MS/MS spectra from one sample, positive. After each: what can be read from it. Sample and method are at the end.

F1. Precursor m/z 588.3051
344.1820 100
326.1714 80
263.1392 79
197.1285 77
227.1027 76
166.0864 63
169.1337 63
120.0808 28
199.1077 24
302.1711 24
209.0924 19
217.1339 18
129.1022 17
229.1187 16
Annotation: C29H42N5O8+; most likely C29H41N5O8 as [M+H]+. No structure assigned. (p = 0.99). Retention time: 186 s.
Peak assignments: 166.0864 C9H12NO2+ | 169.1337 C9H17N2O+ | 197.1285 C10H17N2O2+ | 199.1077 C9H15N2O3+ | 209.0924 C10H13N2O3+ | 217.1339 C13H17N2O+ | 227.1027 C10H15N2O4+ | 229.1187 C10H17N2O4+ | 263.1392 C14H19N2O3+ | 302.1711 C13H24N3O5+ | 326.1714 C15H24N3O5+ | 344.1820 C15H26N3O6+

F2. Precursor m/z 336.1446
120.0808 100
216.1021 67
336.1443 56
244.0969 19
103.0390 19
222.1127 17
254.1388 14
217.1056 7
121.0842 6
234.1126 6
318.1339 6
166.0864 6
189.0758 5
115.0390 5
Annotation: The ion is C17H22NO6+. (p = 0.97). Retention time: 187 s.
Peak assignments: 103.0390 C4H7O3+ | 115.0390 C5H7O3+ | 166.0864 C9H12NO2+ | 189.0758 C8H13O5+ | 216.1021 C13H14NO2+ | 222.1127 C12H16NO3+ | 234.1126 C13H16NO3+ | 244.0969 C14H14NO3+ (C3H8O3 lost) | 254.1388 C13H20NO4+ (C4H2O2 lost) | 318.1339 C17H20NO5+ (H2O lost) | 336.1443 C17H22NO6+ (precursor)

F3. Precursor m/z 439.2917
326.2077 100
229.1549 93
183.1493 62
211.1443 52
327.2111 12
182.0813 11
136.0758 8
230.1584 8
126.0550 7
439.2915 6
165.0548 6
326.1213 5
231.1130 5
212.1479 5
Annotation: C22H39N4O5+; most likely C22H38N4O5 as [M+H]+. No structure assigned. (p = 0.99). Retention time: 188 s.
Peak assignments: 126.0550 C6H8NO2+ | 136.0758 C8H10NO+ | 165.0548 C9H9O3+ | 182.0813 C9H12NO3+ | 183.1493 C10H19N2O+ | 211.1443 C11H19N2O2+ | 229.1549 C11H21N2O3+ | 231.1130 C13H15N2O2+ | 326.2077 C16H28N3O4+ | 439.2915 C22H39N4O5+ (precursor)
Ranked candidates for C22H38N4O5 [M+H]+: 0.09 CC(C)CC(N)C(=O)N1CCCC1C(=O)N1CCCC1C(=O)NC(CC(C)C)C(=O)O | 0.07 CCC(C)C(N)C(=O)N1CCCC1C(=O)N1CCCC1C(=O)NC(CC(C)C)C(=O)O (in silico) | 0.04 CCC(C)C(NC(=O)C1CCCN1C(=O)C1CCCN1C(=O)C(N)CC(C)C)C(=O)O (in silico) | 0.04 CCC(C)C(N)C(=O)N1CCCC1C(=O)N1CCCC1C(=O)NC(C(=O)O)C(C)CC (in silico) | 0.76 none of these

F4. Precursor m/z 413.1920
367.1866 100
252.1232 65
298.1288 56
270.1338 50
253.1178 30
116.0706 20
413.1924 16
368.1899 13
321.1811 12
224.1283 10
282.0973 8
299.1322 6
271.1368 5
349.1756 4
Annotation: C19H29N2O8+; most likely C19H28N2O8 as [M+H]+. No structure assigned. (p = 0.90). Retention time: 190 s.
Peak assignments: 116.0706 C5H10NO2+ | 224.1283 C12H18NO3+ | 252.1232 C13H18NO4+ | 253.1178 C12H17N2O4+ | 270.1338 C13H20NO5+ | 282.0973 C13H16NO6+ | 298.1288 C14H20NO6+ | 321.1811 C17H25N2O4+ (C2H4O4 lost) | 349.1756 C18H25N2O5+ (CH2O2 + H2O lost) | 367.1866 C18H27N2O6+ (CH2O2 lost) | 413.1924 C19H29N2O8+ (precursor)

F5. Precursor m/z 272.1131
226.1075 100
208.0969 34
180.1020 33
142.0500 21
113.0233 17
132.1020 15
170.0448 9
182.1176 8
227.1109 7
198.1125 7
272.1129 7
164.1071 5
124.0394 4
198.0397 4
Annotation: C12H18NO6+; most likely C12H17NO6 as [M+H]+. No structure assigned. (p = 0.96). Retention time: 190 s.
Peak assignments: 113.0233 C5H5O3+ | 124.0394 C6H6NO2+ | 132.1020 C6H14NO2+ | 142.0500 C6H8NO3+ | 164.1071 C10H14NO+ | 170.0448 C7H8NO4+ | 180.1020 C10H14NO2+ (C2H4O4 lost) | 182.1176 C10H16NO2+ (C2H2O4 lost) | 198.1125 C10H16NO3+ (C2H2O3 lost) | 208.0969 C11H14NO3+ (CH2O2 + H2O lost) | 226.1075 C11H16NO4+ (CH2O2 lost) | 272.1129 C12H18NO6+ (precursor)

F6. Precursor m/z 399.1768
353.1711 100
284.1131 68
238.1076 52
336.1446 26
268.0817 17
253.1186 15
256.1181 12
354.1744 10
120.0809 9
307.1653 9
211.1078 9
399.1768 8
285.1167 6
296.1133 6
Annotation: C18H27N2O8+; most likely C18H26N2O8 as [M+H]+. No structure assigned. (p = 0.93). Retention time: 192 s.
Peak assignments: 211.1078 C10H15N2O3+ | 238.1076 C12H16NO4+ | 253.1186 C12H17N2O4+ | 256.1181 C12H18NO5+ | 268.0817 C12H14NO6+ | 284.1131 C13H18NO6+ | 296.1133 C14H18NO6+ | 307.1653 C16H23N2O4+ (C2H4O4 lost) | 336.1446 C17H22NO6+ (CH5NO2 lost) | 353.1711 C17H25N2O6+ (CH2O2 lost) | 399.1768 C18H27N2O8+ (precursor)

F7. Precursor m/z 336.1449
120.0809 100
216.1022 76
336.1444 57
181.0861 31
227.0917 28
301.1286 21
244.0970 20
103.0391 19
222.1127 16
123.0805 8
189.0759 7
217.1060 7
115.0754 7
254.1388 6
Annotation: The ion is C17H22NO6+. (p = 0.97). Retention time: 193 s.
Peak assignments: 103.0391 C4H7O3+ | 115.0754 C6H11O2+ | 123.0805 C8H11O+ | 181.0861 C10H13O3+ | 189.0759 C8H13O5+ | 216.1022 C13H14NO2+ | 222.1127 C12H16NO3+ | 227.0917 C11H15O5+ | 244.0970 C14H14NO3+ (C3H8O3 lost) | 254.1388 C13H20NO4+ (C4H2O2 lost) | 336.1444 C17H22NO6+ (precursor)

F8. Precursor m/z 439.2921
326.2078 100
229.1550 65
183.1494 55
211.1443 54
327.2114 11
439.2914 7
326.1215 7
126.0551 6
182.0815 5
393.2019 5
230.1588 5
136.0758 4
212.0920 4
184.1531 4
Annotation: C22H39N4O5+; most likely C22H38N4O5 as [M+H]+. No structure assigned. (p = 0.99). Retention time: 194 s.
Peak assignments: 126.0551 C6H8NO2+ | 136.0758 C8H10NO+ | 182.0815 C9H12NO3+ | 183.1494 C10H19N2O+ | 211.1443 C11H19N2O2+ | 212.0920 C10H14NO4+ | 229.1550 C11H21N2O3+ | 326.2078 C16H28N3O4+ | 439.2914 C22H39N4O5+ (precursor)
Ranked candidates for C22H38N4O5 [M+H]+: 0.09 CC(C)CC(N)C(=O)N1CCCC1C(=O)N1CCCC1C(=O)NC(CC(C)C)C(=O)O | 0.07 CCC(C)C(N)C(=O)N1CCCC1C(=O)N1CCCC1C(=O)NC(CC(C)C)C(=O)O (in silico) | 0.04 CCC(C)C(NC(=O)C1CCCN1C(=O)C1CCCN1C(=O)C(N)CC(C)C)C(=O)O (in silico) | 0.04 CCC(C)C(N)C(=O)N1CCCC1C(=O)N1CCCC1C(=O)NC(C(=O)O)C(C)CC (in silico) | 0.76 none of these

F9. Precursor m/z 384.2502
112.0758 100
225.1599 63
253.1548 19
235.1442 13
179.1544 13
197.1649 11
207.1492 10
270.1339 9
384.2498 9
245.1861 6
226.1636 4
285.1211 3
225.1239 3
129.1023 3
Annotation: C19H34N3O5+; most likely C19H33N3O5 as [M+H]+. No structure assigned. (p = 0.99). Retention time: 194 s.
Peak assignments: 112.0758 C6H10NO+ | 179.1544 C11H19N2+ | 197.1649 C11H21N2O+ | 207.1492 C12H19N2O+ | 225.1599 C12H21N2O2+ | 235.1442 C13H19N2O2+ | 245.1861 C12H25N2O3+ | 253.1548 C13H21N2O3+ | 270.1339 C13H20NO5+ | 384.2498 C19H34N3O5+ (precursor)

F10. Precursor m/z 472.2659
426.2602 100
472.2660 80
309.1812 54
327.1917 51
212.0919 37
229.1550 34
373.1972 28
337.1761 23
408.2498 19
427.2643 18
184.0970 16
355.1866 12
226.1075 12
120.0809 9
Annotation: C22H38N3O8+; most likely C22H37N3O8 as [M+H]+. No structure assigned. Class: Carboxylic acids and derivatives. (p = 0.93). Retention time: 195 s.
Peak assignments: 184.0970 C9H14NO3+ | 212.0919 C10H14NO4+ | 226.1075 C11H16NO4+ | 229.1550 C11H21N2O3+ | 309.1812 C16H25N2O4+ | 327.1917 C16H27N2O5+ | 337.1761 C17H25N2O5+ | 355.1866 C17H27N2O6+ | 373.1972 C17H29N2O7+ (C5H9NO lost) | 408.2498 C21H34N3O5+ (CH2O2 + H2O lost) | 426.2602 C21H36N3O6+ (CH2O2 lost) | 472.2660 C22H38N3O8+ (precursor)

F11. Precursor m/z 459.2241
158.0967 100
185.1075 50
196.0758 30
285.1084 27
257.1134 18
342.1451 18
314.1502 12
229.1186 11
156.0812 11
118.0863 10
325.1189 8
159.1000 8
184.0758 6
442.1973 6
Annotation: C23H31N4O6+; most likely C23H30N4O6 as [M+H]+. No structure assigned. (p = 1.00). Retention time: 196 s.
Peak assignments: 118.0863 C5H12NO2+ | 156.0812 C11H10N+ | 158.0967 C11H12N+ | 184.0758 C12H10NO+ | 185.1075 C12H13N2+ | 196.0758 C13H10NO+ | 229.1186 C10H17N2O4+ | 257.1134 C11H17N2O5+ | 285.1084 C12H17N2O6+ | 314.1502 C17H20N3O3+ | 325.1189 C18H17N2O4+ | 342.1451 C18H20N3O4+ | 442.1973 C23H28N3O6+ (NH3 lost)

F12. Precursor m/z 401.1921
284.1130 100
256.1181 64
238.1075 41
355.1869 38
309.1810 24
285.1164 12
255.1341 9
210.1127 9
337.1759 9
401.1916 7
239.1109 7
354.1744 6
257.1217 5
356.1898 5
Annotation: C18H29N2O8+; most likely C18H28N2O8 as [M+H]+. No structure assigned. (p = 0.87). Retention time: 198 s.
Peak assignments: 210.1127 C11H16NO3+ | 238.1075 C12H16NO4+ | 255.1341 C12H19N2O4+ | 256.1181 C12H18NO5+ | 284.1130 C13H18NO6+ | 309.1810 C16H25N2O4+ (C2H4O4 lost) | 337.1759 C17H25N2O5+ (CH2O2 + H2O lost) | 355.1869 C17H27N2O6+ (CH2O2 lost) | 401.1916 C18H29N2O8+ (precursor)

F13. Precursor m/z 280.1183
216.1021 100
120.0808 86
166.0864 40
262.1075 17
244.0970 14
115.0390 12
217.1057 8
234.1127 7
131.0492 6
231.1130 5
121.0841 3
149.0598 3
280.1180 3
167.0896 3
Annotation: C14H18NO5+; most likely C14H17NO5 as [M+H]+. No structure assigned. (p = 1.00). Retention time: 198 s.
Peak assignments: 115.0390 C5H7O3+ | 131.0492 C9H7O+ | 166.0864 C9H12NO2+ | 216.1021 C13H14NO2+ (CH2O2 + H2O lost) | 234.1127 C13H16NO3+ (CH2O2 lost) | 244.0970 C14H14NO3+ (2 H2O lost) | 262.1075 C14H16NO4+ (H2O lost) | 280.1180 C14H18NO5+ (precursor)
Ranked candidates for C14H17NO5 [M+H]+: 0.14 5-[[(1S)-1-carboxy-2-phenylethyl]amino]-5-oxopentanoic acid, O=C(O)CCCC(=O)NC(Cc1ccccc1)C(=O)O | 0.04 CC(CC(=O)NC(Cc1ccccc1)C(=O)O)C(=O)O (in silico) | 0.04 CC(CC(=O)O)C(=O)NC(Cc1ccccc1)C(=O)O (in silico) | 0.78 none of these

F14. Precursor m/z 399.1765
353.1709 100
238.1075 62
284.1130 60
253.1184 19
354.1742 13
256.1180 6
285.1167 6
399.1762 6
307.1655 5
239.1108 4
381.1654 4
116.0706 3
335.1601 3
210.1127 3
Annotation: C18H27N2O8+; most likely C18H26N2O8 as [M+H]+. No structure assigned. (p = 0.93). Retention time: 199 s.
Peak assignments: 238.1075 C12H16NO4+ | 253.1184 C12H17N2O4+ | 256.1180 C12H18NO5+ | 284.1130 C13H18NO6+ | 307.1655 C16H23N2O4+ (C2H4O4 lost) | 353.1709 C17H25N2O6+ (CH2O2 lost) | 399.1762 C18H27N2O8+ (precursor)

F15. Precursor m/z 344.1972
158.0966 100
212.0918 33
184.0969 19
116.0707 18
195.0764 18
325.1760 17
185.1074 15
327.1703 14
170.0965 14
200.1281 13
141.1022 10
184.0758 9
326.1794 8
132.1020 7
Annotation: C19H26N3O3+; most likely C19H25N3O3 as [M+H]+. No structure assigned. (p = 0.96). Retention time: 199 s.
Peak assignments: 116.0707 C5H10NO2+ | 132.1020 C6H14NO2+ | 141.1022 C7H13N2O+ | 158.0966 C11H12N+ | 170.0965 C12H12N+ | 184.0758 C12H10NO+ | 184.0969 C9H14NO3+ | 185.1074 C12H13N2+ | 195.0764 C9H11N2O3+ | 200.1281 C10H18NO3+ | 327.1703 C19H23N2O3+ (NH3 lost)

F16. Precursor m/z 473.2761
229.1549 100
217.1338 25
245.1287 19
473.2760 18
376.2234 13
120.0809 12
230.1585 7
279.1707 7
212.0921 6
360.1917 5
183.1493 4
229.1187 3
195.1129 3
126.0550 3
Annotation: C25H37N4O5+; most likely C25H36N4O5 as [M+H]+. No structure assigned. (p = 0.98). Retention time: 203 s.
Peak assignments: 212.0921 C10H14NO4+ | 217.1338 C13H17N2O+ | 229.1549 C11H21N2O3+ | 245.1287 C14H17N2O2+ | 279.1707 C15H23N2O3+ | 360.1917 C19H26N3O4+ | 376.2234 C20H30N3O4+ (C5H7NO lost) | 473.2760 C25H37N4O5+ (precursor)

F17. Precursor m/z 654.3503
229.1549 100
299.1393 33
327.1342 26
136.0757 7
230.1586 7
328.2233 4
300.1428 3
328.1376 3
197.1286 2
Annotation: The ion is C34H48N5O8+. (p = 0.98). Retention time: 204 s.
Peak assignments: 136.0757 C8H10NO+ | 229.1549 C11H21N2O3+ | 299.1393 C17H19N2O3+ | 327.1342 C18H19N2O4+ | 328.2233 C16H30N3O4+

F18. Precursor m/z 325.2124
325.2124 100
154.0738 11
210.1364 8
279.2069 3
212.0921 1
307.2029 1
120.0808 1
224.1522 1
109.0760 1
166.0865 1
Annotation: The ion is C17H29N2O4+. Class: Carboxylic acids and derivatives. (p = 0.95). Retention time: 205 s.
Peak assignments: 109.0760 C6H9N2+ | 154.0738 C7H10N2O2+• | 166.0865 C9H12NO2+ | 210.1364 C11H18N2O2+• | 212.0921 C10H14NO4+ | 279.2069 C16H27N2O2+ (CH2O2 lost) | 307.2029 C17H27N2O3+ (H2O lost) | 325.2124 C17H29N2O4+ (precursor)

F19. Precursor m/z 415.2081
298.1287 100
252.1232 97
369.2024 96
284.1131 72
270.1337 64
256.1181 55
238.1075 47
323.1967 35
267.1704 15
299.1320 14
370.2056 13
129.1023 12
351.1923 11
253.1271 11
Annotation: C19H31N2O8+; most likely C19H30N2O8 as [M+H]+. No structure assigned. (p = 0.85). Retention time: 218 s.
Peak assignments: 238.1075 C12H16NO4+ | 252.1232 C13H18NO4+ | 256.1181 C12H18NO5+ | 267.1704 C14H23N2O3+ | 270.1337 C13H20NO5+ | 284.1131 C13H18NO6+ | 298.1287 C14H20NO6+ | 323.1967 C17H27N2O4+ (C2H4O4 lost) | 351.1923 C18H27N2O5+ (CH2O2 + H2O lost) | 369.2024 C18H29N2O6+ (CH2O2 lost)

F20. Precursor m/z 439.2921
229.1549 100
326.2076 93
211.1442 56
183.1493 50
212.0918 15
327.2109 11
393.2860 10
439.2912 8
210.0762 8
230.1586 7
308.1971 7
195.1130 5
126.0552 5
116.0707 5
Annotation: C22H39N4O5+; most likely C22H38N4O5 as [M+H]+. No structure assigned. (p = 0.97). Retention time: 218 s.
Peak assignments: 116.0707 C5H10NO2+ | 126.0552 C6H8NO2+ | 183.1493 C10H19N2O+ | 195.1130 C10H15N2O2+ | 210.0762 C10H12NO4+ | 211.1442 C11H19N2O2+ | 212.0918 C10H14NO4+ | 229.1549 C11H21N2O3+ | 308.1971 C16H26N3O3+ | 326.2076 C16H28N3O4+ | 393.2860 C21H37N4O3+ (CH2O2 lost) | 439.2912 C22H39N4O5+ (precursor)
Ranked candidates for C22H38N4O5 [M+H]+: 0.09 CC(C)CC(N)C(=O)N1CCCC1C(=O)N1CCCC1C(=O)NC(CC(C)C)C(=O)O | 0.07 CCC(C)C(N)C(=O)N1CCCC1C(=O)N1CCCC1C(=O)NC(CC(C)C)C(=O)O (in silico) | 0.04 CCC(C)C(NC(=O)C1CCCN1C(=O)C1CCCN1C(=O)C(N)CC(C)C)C(=O)O (in silico) | 0.04 CCC(C)C(N)C(=O)N1CCCC1C(=O)N1CCCC1C(=O)NC(C(=O)O)C(C)CC (in silico) | 0.76 none of these

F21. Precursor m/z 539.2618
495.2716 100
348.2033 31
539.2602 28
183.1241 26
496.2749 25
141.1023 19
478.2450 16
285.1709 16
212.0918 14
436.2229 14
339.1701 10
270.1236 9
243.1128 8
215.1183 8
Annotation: C27H35N6O6+; most likely C27H34N6O6 as [M+H]+. No structure assigned. Class: Carboxylic acids and derivatives. (p = 0.93). Retention time: 219 s.
Peak assignments: 141.1023 C7H13N2O+ | 183.1241 C8H15N4O+ | 212.0918 C10H14NO4+ | 215.1183 C13H15N2O+ | 243.1128 C14H15N2O2+ | 270.1236 C15H16N3O2+ | 339.1701 C20H23N2O3+ | 348.2033 C17H26N5O3+ | 436.2229 C25H30N3O4+ | 478.2450 C26H32N5O4+ (CH3NO2 lost) | 495.2716 C26H35N6O4+ (CO2 lost) | 539.2602 C27H35N6O6+ (precursor)

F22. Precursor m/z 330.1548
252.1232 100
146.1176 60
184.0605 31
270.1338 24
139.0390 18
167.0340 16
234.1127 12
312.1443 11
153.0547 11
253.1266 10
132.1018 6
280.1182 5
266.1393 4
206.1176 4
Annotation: The ion is C15H24NO7+. Class: Carboxylic acids and derivatives. (p = 1.00). Retention time: 220 s.
Peak assignments: 132.1018 C6H14NO2+ | 139.0390 C7H7O3+ | 146.1176 C7H16NO2+ | 153.0547 C8H9O3+ | 167.0340 C8H7O4+ | 184.0605 C8H10NO4+ | 234.1127 C13H16NO3+ (C2H8O4 lost) | 252.1232 C13H18NO4+ (C2H6O3 lost) | 270.1338 C13H20NO5+ (C2H4O2 lost) | 280.1182 C14H18NO5+ (CH6O2 lost) | 312.1443 C15H22NO6+ (H2O lost)

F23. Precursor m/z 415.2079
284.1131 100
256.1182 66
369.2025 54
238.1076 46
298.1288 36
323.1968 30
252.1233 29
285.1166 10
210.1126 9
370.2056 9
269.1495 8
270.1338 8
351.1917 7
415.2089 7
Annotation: C19H31N2O8+; most likely C19H30N2O8 as [M+H]+. No structure assigned. (p = 0.86). Retention time: 223 s.
Peak assignments: 210.1126 C11H16NO3+ | 238.1076 C12H16NO4+ | 252.1233 C13H18NO4+ | 256.1182 C12H18NO5+ | 269.1495 C13H21N2O4+ | 270.1338 C13H20NO5+ | 284.1131 C13H18NO6+ | 298.1288 C14H20NO6+ | 323.1968 C17H27N2O4+ (C2H4O4 lost) | 351.1917 C18H27N2O5+ (CH2O2 + H2O lost) | 369.2025 C18H29N2O6+ (CH2O2 lost) | 415.2089 C19H31N2O8+ (precursor)

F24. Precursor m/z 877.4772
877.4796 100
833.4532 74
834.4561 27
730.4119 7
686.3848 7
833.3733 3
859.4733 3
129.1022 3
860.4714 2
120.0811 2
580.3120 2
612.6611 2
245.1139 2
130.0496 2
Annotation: C43H66N8NaO10+; most likely C43H66N8O10 as [M+Na]+. No structure assigned. (p = 0.95). Retention time: 227 s.
Peak assignments: 686.3848 C32H53N7NaO8+ | 877.4796 C43H66N8NaO10+ (precursor)

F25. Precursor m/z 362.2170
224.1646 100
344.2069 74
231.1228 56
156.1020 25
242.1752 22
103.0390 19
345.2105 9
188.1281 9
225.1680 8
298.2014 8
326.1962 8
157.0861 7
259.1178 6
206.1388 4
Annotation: C17H32NO7+; most likely C17H31NO7 as [M+H]+. No structure assigned. (p = 1.00). Retention time: 229 s.
Peak assignments: 103.0390 C4H7O3+ | 156.1020 C8H14NO2+ | 157.0861 C8H13O3+ | 188.1281 C9H18NO3+ | 206.1388 C9H20NO4+ | 224.1646 C13H22NO2+ | 231.1228 C11H19O5+ | 242.1752 C13H24NO3+ | 259.1178 C12H19O6+ | 298.2014 C16H28NO4+ (CH2O2 + H2O lost) | 326.1962 C17H28NO5+ (2 H2O lost) | 344.2069 C17H30NO6+ (H2O lost)

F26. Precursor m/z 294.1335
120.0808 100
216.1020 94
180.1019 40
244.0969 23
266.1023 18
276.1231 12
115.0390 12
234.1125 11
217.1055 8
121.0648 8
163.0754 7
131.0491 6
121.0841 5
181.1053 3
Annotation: C15H20NO5+; most likely C15H19NO5 as [M+H]+. No structure assigned. (p = 1.00). Retention time: 229 s.
Peak assignments: 115.0390 C5H7O3+ | 121.0648 C8H9O+ | 131.0491 C9H7O+ | 163.0754 C10H11O2+ | 180.1019 C10H14NO2+ | 216.1020 C13H14NO2+ (C2H6O3 lost) | 234.1125 C13H16NO3+ (C2H4O2 lost) | 244.0969 C14H14NO3+ (CH6O2 lost) | 266.1023 C13H16NO5+ (C2H4 lost) | 276.1231 C15H18NO4+ (H2O lost)
Ranked candidates for C15H19NO5 [M+H]+: 0.06 COC(=O)C(Cc1ccccc1)NC(=O)CC(C)C(=O)O | 0.05 COC(=O)C(Cc1ccccc1)NC(=O)CCCC(=O)O | 0.05 COC(=O)C(Cc1ccccc1)NC(=O)C(C)CC(=O)O | 0.84 none of these

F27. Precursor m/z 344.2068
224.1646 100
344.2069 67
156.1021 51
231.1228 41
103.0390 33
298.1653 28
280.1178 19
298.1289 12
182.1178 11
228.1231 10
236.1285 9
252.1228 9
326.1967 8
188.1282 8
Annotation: The ion is C17H30NO6+. (p = 0.97). Retention time: 230 s.
Peak assignments: 103.0390 C4H7O3+ | 156.1021 C8H14NO2+ | 182.1178 C10H16NO2+ | 188.1282 C9H18NO3+ | 224.1646 C13H22NO2+ | 228.1231 C11H18NO4+ | 231.1228 C11H19O5+ | 298.1653 C15H24NO5+ (C2H6O lost) | 326.1967 C17H28NO5+ (H2O lost) | 344.2069 C17H30NO6+ (precursor)

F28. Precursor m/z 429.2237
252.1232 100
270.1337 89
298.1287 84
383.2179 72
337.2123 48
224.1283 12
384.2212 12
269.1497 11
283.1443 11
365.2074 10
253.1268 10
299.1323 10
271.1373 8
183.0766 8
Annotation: C20H33N2O8+; most likely C20H32N2O8 as [M+H]+. No structure assigned. (p = 0.97). Retention time: 233 s.
Peak assignments: 183.0766 C8H11N2O3+ | 224.1283 C12H18NO3+ | 252.1232 C13H18NO4+ | 269.1497 C13H21N2O4+ | 270.1337 C13H20NO5+ | 283.1443 C17H19N2O2+ | 298.1287 C14H20NO6+ | 337.2123 C18H29N2O4+ (C2H4O4 lost) | 365.2074 C19H29N2O5+ (CH2O2 + H2O lost) | 383.2179 C19H31N2O6+ (CH2O2 lost)

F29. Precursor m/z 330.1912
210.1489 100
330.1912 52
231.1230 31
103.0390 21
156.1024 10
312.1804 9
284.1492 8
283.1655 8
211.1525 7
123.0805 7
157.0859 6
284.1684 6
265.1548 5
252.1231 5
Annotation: Ion formula probably C16H28NO6+. (p = 0.72). Retention time: 235 s.
Peak assignments: 103.0390 C4H7O3+ | 123.0805 C8H11O+ | 156.1024 C8H14NO2+ | 157.0859 C8H13O3+ | 210.1489 C12H20NO2+ | 231.1230 C11H19O5+ (C5H9NO lost) | 252.1231 C13H18NO4+ (C3H10O2 lost) | 284.1492 C14H22NO5+ (C2H6O lost) | 312.1804 C16H26NO5+ (H2O lost) | 330.1912 C16H28NO6+ (precursor)

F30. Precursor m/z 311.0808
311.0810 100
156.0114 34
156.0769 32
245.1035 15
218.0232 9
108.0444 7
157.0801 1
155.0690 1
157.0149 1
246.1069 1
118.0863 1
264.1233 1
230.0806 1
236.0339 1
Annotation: Sulfadimethoxine, C12H14N4O4S, [M+H]+, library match (level 2). SMILES COc1cc(NS(=O)(=O)c2ccc(N)cc2)nc(OC)n1. Retention time: 236 s.
Peak assignments: 108.0444 C6H6NO+ | 156.0114 C6H6NO2S+ | 156.0769 C6H10N3O2+ | 218.0232 C6H8N3O4S+ (C6H7N lost) | 245.1035 C12H13N4O2+ (H2O2S lost) | 311.0810 C12H15N4O4S+ (precursor)

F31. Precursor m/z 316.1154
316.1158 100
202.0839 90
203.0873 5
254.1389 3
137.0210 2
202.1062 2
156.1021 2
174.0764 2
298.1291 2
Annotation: C15H19NNaO5+; most likely C15H19NO5 as [M+Na]+. No structure assigned. (p = 0.96). Retention time: 237 s.
Peak assignments: 202.0839 C10H13NNaO2+ | 316.1158 C15H19NNaO5+ (precursor)

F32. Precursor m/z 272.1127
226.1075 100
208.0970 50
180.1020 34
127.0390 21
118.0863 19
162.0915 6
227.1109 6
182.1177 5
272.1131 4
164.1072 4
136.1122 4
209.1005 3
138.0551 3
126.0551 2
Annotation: C12H18NO6+; most likely C12H17NO6 as [M+H]+. No structure assigned. (p = 0.97). Retention time: 240 s.
Peak assignments: 118.0863 C5H12NO2+ | 127.0390 C6H7O3+ | 162.0915 C10H12NO+ | 180.1020 C10H14NO2+ (C2H4O4 lost) | 182.1177 C10H16NO2+ (C2H2O4 lost) | 208.0970 C11H14NO3+ (CH2O2 + H2O lost) | 226.1075 C11H16NO4+ (CH2O2 lost) | 272.1131 C12H18NO6+ (precursor)

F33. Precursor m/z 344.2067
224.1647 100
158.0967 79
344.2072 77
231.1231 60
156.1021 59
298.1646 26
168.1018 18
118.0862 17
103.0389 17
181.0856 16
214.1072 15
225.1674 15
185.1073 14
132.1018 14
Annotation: C17H30NO6+; most likely C17H29NO6 as [M+H]+. No structure assigned. (p = 0.92). Retention time: 241 s.
Peak assignments: 103.0389 C4H7O3+ | 118.0862 C5H12NO2+ | 132.1018 C6H14NO2+ | 156.1021 C8H14NO2+ | 158.0967 C11H12N+ | 168.1018 C9H14NO2+ | 181.0856 C10H13O3+ | 214.1072 C10H16NO4+ | 224.1647 C13H22NO2+ | 231.1231 C11H19O5+ | 298.1646 C15H24NO5+ (C2H6O lost) | 344.2072 C17H30NO6+ (precursor)

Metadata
Organism: Paenibacillus sp. OK003
MS platform: Q Exactive
Material: culture supernatant
Method: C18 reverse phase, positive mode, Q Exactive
Medium: R2A
Extract: methanol-water (1:1)
Strain: Paenibacillus sp. OK003
Study: Populus trees 153 microbial isolates
MassIVE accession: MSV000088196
